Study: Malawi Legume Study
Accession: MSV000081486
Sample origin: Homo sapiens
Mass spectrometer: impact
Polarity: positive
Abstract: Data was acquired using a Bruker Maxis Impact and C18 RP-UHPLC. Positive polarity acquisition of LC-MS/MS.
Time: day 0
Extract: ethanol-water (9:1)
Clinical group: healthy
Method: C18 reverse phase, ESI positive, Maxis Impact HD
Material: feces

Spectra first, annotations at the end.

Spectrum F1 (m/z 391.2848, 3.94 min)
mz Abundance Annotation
119.0846 7 C9H11+
131.0846 9 C10H11+
133.1012 7 C10H13+
145.1037 10
157.0150 8
159.1179 13 C12H15+
163.1191 10
173.1336 11 C13H17+
177.0162 7
197.1279 13
199.1482 7 C15H19+
201.1692 7
207.1343 8
213.1601 8
241.1893 8
259.0489 8
263.1206 8
290.0353 8
334.9704 7
347.1986 8
353.2461 16
355.2639 100 C24H35O2+ (loss of 2 H2O)
356.2653 13
357.2630 8
371.2477 19
373.2726 21 C24H37O3+ (loss of H2O)
374.2727 10
389.2645 24
Spectrum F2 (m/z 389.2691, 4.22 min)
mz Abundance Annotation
143.0845 6 C11H11+
145.1020 5 C11H13+
169.1009 6 C13H13+
171.1181 5 C13H15+
193.1217 7 C12H17O2+
209.1288 4
227.1409 5
243.1390 5 C16H19O2+
245.1522 21 C16H21O2+
253.1599 5
271.1691 13 C18H23O2+
285.1793 4
297.1838 6
311.2018 5 C21H27O2+ (loss of C3H10O2)
317.2252 10 C24H29+ (loss of H8O4)
335.2385 40 C24H31O+ (loss of 3 H2O)
336.2420 9
353.2471 100 C24H33O2+ (loss of 2 H2O)
354.2501 28
371.2569 54 C24H35O3+ (loss of H2O)
372.2639 14
389.2689 84 C24H37O4+ precursor
Spectrum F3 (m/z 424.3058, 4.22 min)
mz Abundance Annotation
149.1320 10 C11H17+
161.1325 7 C12H17+
169.0999 13
171.1160 11 C13H15+
178.0840 7
211.1494 17 C16H19+
243.1438 10
245.1574 21
271.1647 14
283.1346 7
300.0053 10
302.2011 8
312.1264 8
315.8336 9
316.1180 8
317.2185 10
335.2405 43
336.2423 9
341.6581 8
353.2483 100 C24H33O2+ (loss of H9NO3)
357.2341 10
371.1336 9
371.2562 44 C24H35O3+ (loss of 2 H2O + NH3)
372.2654 13
389.2719 36 C24H37O4+ (loss of H2O + NH3)
390.2674 18
409.2230 7
424.3050 33 C24H42NO5+ precursor
Spectrum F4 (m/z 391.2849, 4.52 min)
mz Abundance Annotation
157.1026 5 C12H13+
159.1175 5 C12H15+
161.1331 4 C12H17+
213.1643 6 C16H21+
337.2500 5 C24H33O+ (loss of 3 H2O)
355.2632 100 C24H35O2+ (loss of 2 H2O)
356.2676 24
373.2727 17 C24H37O3+ (loss of H2O)
374.2808 4
391.2828 9 C24H39O4+ precursor
Spectrum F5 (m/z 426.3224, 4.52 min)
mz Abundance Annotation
355.2639 100 C24H35O2+ (loss of H9NO3)
356.2672 22
373.2752 45 C24H37O3+ (loss of 2 H2O + NH3)
374.2774 12
391.2848 4 C24H39O4+ (loss of H2O + NH3)
411.2238 7
426.3227 10 C24H44NO5+ precursor
Spectrum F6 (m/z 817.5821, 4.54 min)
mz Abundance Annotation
337.2539 4 C24H33O+
355.2635 100 C24H35O2+
356.2666 24
373.2737 59 C24H37O3+
374.2786 14
391.2809 5
799.5764 7 C48H79O9+ (loss of H2O)
817.5795 16 C48H81O10+ precursor
Spectrum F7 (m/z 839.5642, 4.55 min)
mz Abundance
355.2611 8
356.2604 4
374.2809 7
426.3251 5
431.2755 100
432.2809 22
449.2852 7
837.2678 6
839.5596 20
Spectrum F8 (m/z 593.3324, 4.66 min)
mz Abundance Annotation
124.0770 8 C7H10NO+
180.0782 6
180.1016 91 C10H14NO2+
181.1063 12
301.1568 5
303.1708 100 C17H23N2O3+
304.1721 13
343.1681 20
344.1666 11 C23H22NO2+
468.2510 15
469.2526 9 C30H33N2O3+
573.2873 4
591.3157 6
593.3313 24 C33H45N4O6+ precursor
Spectrum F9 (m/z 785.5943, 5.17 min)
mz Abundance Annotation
247.1708 6 C16H23O2+
357.2796 100 C24H37O2+
358.2800 31
375.2891 14 C24H39O3+
376.2940 6
Spectrum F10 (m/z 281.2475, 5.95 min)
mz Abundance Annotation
81.0692 19 C6H9+
83.0865 53 C6H11+
95.0849 18 C7H11+
97.0664 11
97.1010 97 C7H13+
109.1008 20 C8H13+
111.1178 45 C8H15+
125.1324 19 C9H17+
133.1006 18 C10H13+
137.0974 17 C9H13O+
139.1480 15 C10H19+
147.1182 28 C11H15+
151.1126 10 C10H15O+
151.1490 24 C11H19+
153.1613 14
163.1507 16
165.1292 14
167.1430 12 C11H19O+
175.1523 16
179.1415 25
183.1382 12 C11H19O2+ (loss of C7H14)
207.1761 14 C14H23O+ (loss of C4H10O)
221.2274 11 C16H29+ (loss of C2H4O2)
245.2255 86 C18H29+ (loss of 2 H2O)
246.2343 13
263.2371 100 C18H31O+ (loss of H2O)
264.2385 21
281.2467 21 C18H33O2+ precursor
Spectrum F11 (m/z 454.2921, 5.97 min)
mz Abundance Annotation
83.0861 4 C6H11+
99.0800 6 C6H11O+
161.1274 5
198.0435 6
199.1224 8
216.0649 13
221.1560 7
230.1089 9
267.0506 5
282.2722 6
285.2438 9 C17H33O3+
312.9111 5
313.2774 100
314.2780 30
314.3918 6
321.1225 6
337.0929 5
337.1777 6 C15H30O6P+
368.3063 7
395.1651 7
402.8180 9
413.4719 5
420.0119 4
427.1292 6
433.5036 6
434.2397 6
436.2787 9
454.2908 34 C21H45NO7P+ precursor
Spectrum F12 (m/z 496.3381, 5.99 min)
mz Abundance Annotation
88.0270 11
88.0400 9 C3H6NO2+
104.1074 23 C5H14NO+
106.0482 12
119.0854 10 C9H11+
124.9954 15
133.9494 9
135.1184 8
184.0731 100 C5H15NO4P+
188.9561 8
205.0605 8
215.0327 8
224.2219 11
232.1821 9
234.9314 9
313.2778 22
337.1088 12
358.6879 8
373.1856 7
387.0617 7
391.1565 7
407.8985 9
417.0286 9
437.2081 11
473.0234 8
481.3358 8
493.3049 8
496.3451 66 C24H51NO7P+ precursor
Spectrum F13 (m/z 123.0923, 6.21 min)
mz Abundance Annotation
83.0592 21 C4H7N2+ (loss of C3H4)
84.0810 14 C5H10N+ (loss of C2HN)
95.0611 11 C5H7N2+ (loss of C2H4)
106.0608 10
107.0599 14 C6H7N2+ (loss of CH4)
123.0910 100 C7H11N2+ precursor
Spectrum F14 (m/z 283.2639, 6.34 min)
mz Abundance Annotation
81.0700 17 C6H9+
83.0861 24 C6H11+
85.1013 48 C6H13+
95.0864 19 C7H11+
97.0643 25 C6H9O+
97.1019 31 C7H13+
109.1026 17
111.1174 20 C8H15+
115.0763 27 C6H11O2+
121.1014 27 C9H13+
135.1172 38 C10H15+
139.1127 37 C9H15O+
143.1060 18 C8H15O2+
149.1326 52 C11H17+
153.1286 16 C10H17O+
163.1497 20
167.1445 25
177.1659 19
181.1578 16 C12H21O+
195.1780 18
199.1693 18 C12H23O2+ (loss of C6H12)
209.1901 14 C14H25O+ (loss of C4H10O)
213.1852 15 C13H25O2+ (loss of C5H10)
247.2433 78 C18H31+ (loss of 2 H2O)
248.2459 16
265.2528 100 C18H33O+ (loss of H2O)
266.2565 25
283.2608 24 C18H35O2+ precursor
Spectrum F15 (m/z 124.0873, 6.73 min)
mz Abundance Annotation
82.0393 2 C3H4N3+ (loss of C3H6)
84.0575 2
107.0602 2 C6H7N2+ (loss of NH3)
124.0867 100 C6H10N3+ precursor
Spectrum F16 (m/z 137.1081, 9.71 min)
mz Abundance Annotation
94.0642 6 C6H8N+ (loss of C2H5N)
95.0617 8 C5H7N2+ (loss of C3H6)
109.0755 7 C6H9N2+ (loss of C2H4)
120.0379 7
120.0644 8
137.1071 100 C8H13N2+ precursor
Spectrum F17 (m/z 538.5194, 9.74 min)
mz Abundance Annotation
252.2671 10 C17H34N+
264.2673 100 C18H34N+
265.2707 21
282.2760 11
502.5030 10
503.5017 6
520.5092 85 C34H66NO2+ (loss of H2O)
521.5118 32
522.5130 5
Spectrum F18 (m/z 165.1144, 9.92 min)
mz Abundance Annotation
83.0612 9 C4H7N2+ (loss of C4H6N2)
107.0608 4 C6H7N2+ (loss of C2H6N2)
123.0901 7
124.0630 9
124.0859 100 C6H10N3+ (loss of C2H3N)
125.0727 14
146.0856 4
148.0858 16 C8H10N3+ (loss of NH3)
165.1113 44

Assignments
F1 (391.2848): The ion is C24H39O4+. Likely class: Steroids and steroid derivatives. Estimated probability 0.99.
F2 (389.2691): The ion is C24H37O4+. Likely class: Steroids and steroid derivatives. Estimated probability 1.00.
F3 (424.3058): The ion is C24H42NO5+. Likely class: Steroids and steroid derivatives. Estimated probability 0.99.
Structure candidates for C24H38O5 [M+NH4]+, most likely first: 7-Ketodeoxycholic acid, CC(CCC(=O)O)C1CCC2C3C(=O)CC4CC(O)CCC4(C)C3CC(O)C12C: 0.28 | 3beta,7alpha,12alpha-Trihydroxychol-5-en-24-oic Acid, CC(CCC(=O)O)C1CCC2C3C(O)C=C4CC(O)CCC4(C)C3CC(O)C12C: 0.09 | not listed: 0.63
F4 (391.2849): The ion is C24H39O4+. Likely class: Steroids and steroid derivatives.
F5 (426.3224): cholic acid, C24H40O5, [M+NH4]+, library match (level 2). SMILES CC(CCC(=O)O)C1CCC2C3C(O)CC4CC(O)CCC4(C)C3CC(O)C12C. Belongs to Steroids and steroid derivatives.
F6 (817.5821): The ion is C48H81O10+. Likely class: Steroids and steroid derivatives.
Structure candidates for C24H40O5 [2M+H]+, most likely first: cholic acid, CC(CCC(=O)O)C1CCC2C3C(O)CC4CC(O)CCC4(C)C3CC(O)C12C: 0.30 | not listed: 0.70
F7 (839.5642): The ion is C48H80NaO10+. Likely class: Steroids and steroid derivatives.
F8 (593.3324): C33H45N4O6+; most likely C33H44N4O6 as [M+H]+. No structure assigned. Likely class: Tetrapyrroles and derivatives. Estimated probability 0.96.
Structure candidates for C33H44N4O6 [M+H]+, most likely first: Urobilinogen, CCC1=C(C)C(Cc2[nH]c(Cc3[nH]c(CC4NC(=O)C(C)=C4CC)c(C)c3CCC(=O)O)c(CCC(=O)O)c2C)NC1=O: 0.47 | CCC1=C(C)C(Cc2[nH]c(Cc3[nH]c(CC4NC(=O)C(CC)=C4C)c(C)c3CCC(=O)O)c(CCC(=O)O)c2C)NC1=O: 0.14 | not listed: 0.39
F9 (785.5943): The ion is C48H81O8+. Likely class: Steroids and steroid derivatives.
Structure candidates for C24H40O4 [2M+H]+, most likely first: ChenoDeoxyCholic acid, CC(CCC(=O)O)C1CCC2C3C(O)CC4CC(O)CCC4(C)C3CCC12C: 0.30 | Hyodeoxycholic acid, CC(CCC(=O)O)C1CCC2C3CC(O)C4CC(O)CCC4(C)C3CCC12C: 0.06 | not listed: 0.64
F10 (281.2475): C18H33O2+; most likely C18H32O2 as [M+H]+. No structure assigned. Likely class: Fatty Acyls.
F11 (454.2921): lysophosphatidylethanolamine; LPE 16:0; C21H44NO7P; [M+H]+.
F12 (496.3381): [M+H]+ of LPC 16:0, C24H50NO7P (rule-based lipid annotation).
F13 (123.0923): C7H11N2+; most likely C7H10N2 as [M+H]+. No structure assigned. Estimated probability 0.98.
Structure candidates for C7H10N2 [M+H]+, most likely first: 2-ethyl-5-methylpyrazine, CCc1cnc(C)cn1: 0.26 | 2-Ethyl-3-methylpyrazine, 9CI, CCc1nccnc1C: 0.03 | not listed: 0.71
F14 (283.2639): The ion is C18H35O2+. Estimated probability 1.00.
F15 (124.0873): C6H10N3+; most likely C6H9N3 as [M+H]+. No structure assigned.
Structure candidates for C6H9N3 [M+H]+, most likely first: benzene-1,3,5-triamine, Nc1cc(N)cc(N)c1: 0.16 | benzene-1,2,4-triamine, Nc1ccc(N)c(N)c1: 0.15 | not listed: 0.69
F16 (137.1081): C8H13N2+; most likely C8H12N2 as [M+H]+. No structure assigned. Estimated probability 0.91.
Structure candidates for C8H12N2 [M+H]+, most likely first: 2-Methyl-3-propylpyrazine, CCCc1nccnc1C: 0.10 | 6,7,8,9-tetrahydro-4H-pyrido[1,2-a]pyrimidine, C1=CN=C2CCCCN2C1: 0.06 | 2,3,4,4a,5,6-hexahydro-1,8-naphthyridine, C1=NC2=NCCCC2CC1: 0.06 | not listed: 0.78
F17 (538.5194): C34H67NO3, seen as [M+H]+: Cer 18:1;O2/16:0. Class: ceramide.
F18 (165.1144): The ion is C8H13N4+.
